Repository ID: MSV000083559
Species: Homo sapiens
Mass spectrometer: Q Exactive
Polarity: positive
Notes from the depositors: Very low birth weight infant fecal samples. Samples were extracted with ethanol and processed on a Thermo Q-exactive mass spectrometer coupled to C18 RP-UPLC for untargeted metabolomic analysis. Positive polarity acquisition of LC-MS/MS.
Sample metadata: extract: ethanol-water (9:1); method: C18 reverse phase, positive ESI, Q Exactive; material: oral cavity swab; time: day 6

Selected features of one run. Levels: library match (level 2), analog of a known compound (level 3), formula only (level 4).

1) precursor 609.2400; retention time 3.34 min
above 25% of base peak	97.1013 [C7H13+], 107.0857 [C8H11+], 125.0961 [C8H13O+], 143.0857 [C11H11+], 189.1124 [C9H17O4+], 227.1256 [C13H17F2O+], 245.1375 [C12H21O5+], 489.2080, 549.2315 [C32H34FO7+ (CHFN2 lost)], 609.2354 [C33H35F2N2O7+ (precursor)]
ID: Best formula C33H34F2N2O7 as [M+H]+; not identified further.

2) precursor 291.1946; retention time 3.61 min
below 25%	71.0859 [C5H11+], 81.0701 [C6H9+], 93.0700 [C7H9+], 95.0856 [C7H11+], 107.0857 [C8H11+], 109.1014 [C8H13+], 149.0965 [C10H13O+], 151.0755, 169.0863
above 25% of base peak	291.1936 [C18H27O3+ (precursor)]
ID: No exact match. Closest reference: FA 18:3;O ([M+H]+ 295.2268), shifted by -4.0313 (-H4). Formula C18H26O3, [M+H]+. The formula is firmer than the structure.

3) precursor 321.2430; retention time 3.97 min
above 25% of base peak	71.0859 [C5H11+], 81.0702 [C6H9+], 95.0856 [C7H11+], 99.0806 [C6H11O+], 107.0854 [C8H11+], 109.0649 [C7H9O+], 109.1012 [C8H13+], 133.1014 [C10H13+], 151.1119 [C10H15O+], 221.1545
ID: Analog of FA 18:4; mass difference +44.0262, +C2H4O. So [M+H]+ of C20H32O3. The formula is firmer than the structure.

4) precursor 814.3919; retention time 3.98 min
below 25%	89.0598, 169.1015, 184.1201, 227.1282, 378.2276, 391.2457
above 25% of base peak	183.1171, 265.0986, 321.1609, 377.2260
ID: Unknown.

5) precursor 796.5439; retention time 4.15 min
below 25%	121.0648 [C8H9O+], 147.0807 [C10H11O+], 165.0911 [C10H13O2+], 177.1128 [C8H17O4+], 233.1904 [C16H25O+], 277.2160 [C18H29O2+]
above 25% of base peak	57.0704 [C4H9+], 87.0443 [C4H7O2+], 89.0599 [C4H9O2+], 133.0862 [C6H13O3+]
ID: Likely formula C40H74O14 ([M+NH4]+, ion C40H78NO14+). Estimated probability 0.98.
Structure candidates for C40H74O14 [M+NH4]+, most likely first: Triton X-100.13, CC(C)(C)CC(C)(C)c1ccc(OCCOCCOCCOCCOCCOCCOCCOCCOCCOCCOCCOCCOCCO)cc1 (48%); CCCCCCCCc1ccc(OCCOCCOCCOCCOCCOCCOCCOCCOCCOCCOCCOCCOCCO)cc1 (15%); not listed (37%)

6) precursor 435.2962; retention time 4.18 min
below 25%	57.0705 [C4H9+], 105.0336, 107.0705 [C4H11O3+], 111.0444 [C6H7O2+], 217.1079 [C10H17O5+]
above 25% of base peak	89.0599 [C4H9O2+], 145.1225 [C8H17O2+], 149.0601, 155.0705 [C8H11O3+], 163.1333 [C8H19O3+]
ID: Tentative: Bis[2-(2-butoxyethoxy)ethyl] hexandioate (C22H42O8, [M+H]+), CCCCOCCOCCOC(=O)CCCCC(=O)OCCOCCOCCCC, or a close isomer.

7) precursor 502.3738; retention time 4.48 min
below 25%	57.0704 [C4H9+], 85.1014 [C6H13+], 177.1125, 291.2316, 359.2067 [C18H31O7+]
above 25% of base peak	71.0859 [C5H11+], 89.0598, 121.0649 [C8H9O+], 133.0861, 165.0912 [C10H13O2+]
ID: Composition C27H52NO7+; not identified further. Class: Benzene and substituted derivatives. Estimated probability 1.00.

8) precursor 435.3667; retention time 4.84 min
below 25%	69.0703 [C5H9+], 131.0704 [C6H11O3+], 177.1122, 239.1491 [C10H23O6+]
above 25% of base peak	57.0704 [C4H9+], 71.0859 [C5H11+], 85.1013 [C6H13+], 87.0442 [C4H7O2+], 89.0598, 133.0861
ID: Composition C24H51O6+; not identified further. Class: Organooxygen compounds. Estimated probability 1.00.

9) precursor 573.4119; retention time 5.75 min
below 25%	54.0349, 71.0859 [C5H11+], 92.9504, 318.1760, 448.9920, 459.0627, 491.2049, 491.2915, 573.4119 [C33H58NaO6+ (precursor)]
above 25% of base peak	317.1729 [C17H26NaO4+]
ID: Likely formula C33H58O6 ([M+Na]+, ion C33H58NaO6+). Estimated probability 0.93.

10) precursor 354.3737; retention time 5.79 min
below 25%	95.0858 [C7H11+], 177.9943, 178.0192, 217.2176, 284.2944 [C18H38NO+ (C5H10 lost)], 322.1380
above 25% of base peak	354.3733 [C23H48NO+ (precursor)]
ID: Composition C23H48NO+; not identified further. Estimated probability 0.92.
Structure candidates for C23H47NO [M+H]+, most likely first: N-pentan-3-yloctadecanamide, CCCCCCCCCCCCCCCCCC(=O)NC(CC)CC (14%); N-(3-methylbutan-2-yl)octadecanamide, CCCCCCCCCCCCCCCCCC(=O)NC(C)C(C)C (4%); N-(3-methylbutyl)octadecanamide, CCCCCCCCCCCCCCCCCC(=O)NCCC(C)C (4%); amylamine-C18:0, CCCCCCCCCCCCCCCCCC(=O)NCCCCC (3%); not listed (75%)
